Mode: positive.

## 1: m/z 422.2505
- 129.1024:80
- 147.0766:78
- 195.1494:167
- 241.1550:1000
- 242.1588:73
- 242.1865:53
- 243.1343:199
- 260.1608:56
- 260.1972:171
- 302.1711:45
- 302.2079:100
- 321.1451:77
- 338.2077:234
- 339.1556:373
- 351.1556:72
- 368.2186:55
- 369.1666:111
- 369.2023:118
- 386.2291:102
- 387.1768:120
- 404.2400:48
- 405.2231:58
Ion C18H36N3O8+, likely [M+H]+ of C18H35N3O8; structure open. Retention 0.6 min.
Assigned peaks: 147.0766: C5H11N2O3+ | 195.1494: C11H19N2O+ | 241.1550: C12H21N2O3+ | 242.1865: C12H24N3O2+ | 243.1343: C11H19N2O4+ | 260.1608: C11H22N3O4+ | 260.1972: C12H26N3O3+ | 302.1711: C13H24N3O5+ | 302.2079: C14H28N3O4+ | 338.2077: C17H28N3O4+ | 368.2186: C18H30N3O5+ | 369.2023: C18H29N2O6+ | 386.2291: C18H32N3O6+ | 404.2400: C18H34N3O7+ | 405.2231: C18H33N2O8+

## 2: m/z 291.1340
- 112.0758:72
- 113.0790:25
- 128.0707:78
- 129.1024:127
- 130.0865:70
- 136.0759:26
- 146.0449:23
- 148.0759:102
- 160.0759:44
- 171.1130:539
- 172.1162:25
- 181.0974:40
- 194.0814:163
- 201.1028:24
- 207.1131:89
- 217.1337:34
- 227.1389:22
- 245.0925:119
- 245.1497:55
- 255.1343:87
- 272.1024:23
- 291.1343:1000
Ion C15H19N2O4+, likely [M+H]+ of C15H18N2O4; structure open. Retention 0.6 min.
Assigned peaks: 112.0758: C6H10NO+ | 128.0707: C6H10NO2+ | 130.0865: C6H12NO2+ | 136.0759: C8H10NO+ | 146.0449: C5H8NO4+ | 148.0759: C9H10NO+ | 160.0759: C10H10NO+ | 171.1130: C8H15N2O2+ | 181.0974: C9H13N2O2+ | 194.0814: C10H12NO3+ | 201.1028: C12H13N2O+ | 207.1131: C11H15N2O2+ | 217.1337: C13H17N2O+ | 245.0925: C13H13N2O3+ | 291.1343: precursor
Chance of each structure for C15H18N2O4 [M+H]+: 2-(butanoylamino)-3-(5-hydroxy-1H-indol-3-yl)propanoic acid, CCCC(=O)NC(Cc1c[nH]c2ccc(O)cc12)C(=O)O: 26% | other: 74%

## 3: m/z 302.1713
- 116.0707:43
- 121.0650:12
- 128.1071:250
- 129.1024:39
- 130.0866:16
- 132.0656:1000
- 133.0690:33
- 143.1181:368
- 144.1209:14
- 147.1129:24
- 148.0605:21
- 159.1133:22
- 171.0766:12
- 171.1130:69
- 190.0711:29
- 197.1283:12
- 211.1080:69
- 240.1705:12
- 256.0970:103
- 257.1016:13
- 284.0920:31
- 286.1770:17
Ion C13H24N3O5+, likely [M+H]+ of C13H23N3O5; structure open. Retention 0.7 min.
Assigned peaks: 116.0707: C5H10NO2+ | 128.1071: C7H14NO+ | 132.0656: C5H10NO3+ | 143.1181: C7H15N2O+ | 171.1130: C8H15N2O2+ | 211.1080: C10H15N2O3+
Chance of each structure for C13H23N3O5 [M+H]+: CC(C)CC(NC(=O)CN)C(=O)N1CC(O)CC1C(=O)O: 10% | CCC(C)C(NC(=O)CN)C(=O)N1CC(O)CC1C(=O)O (in silico): 5% | other: 85%

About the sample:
Species: Lysinibacillus sp. BK089
MS platform: Q Exactive
Preparation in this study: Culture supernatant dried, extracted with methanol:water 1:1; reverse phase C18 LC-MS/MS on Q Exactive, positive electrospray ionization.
Material: culture supernatant
Medium: R2A
Extract: methanol-water (1:1)
Method: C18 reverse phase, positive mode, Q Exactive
Strain: Lysinibacillus sp. BK089
Dataset: Populus trees 153 microbial isolates
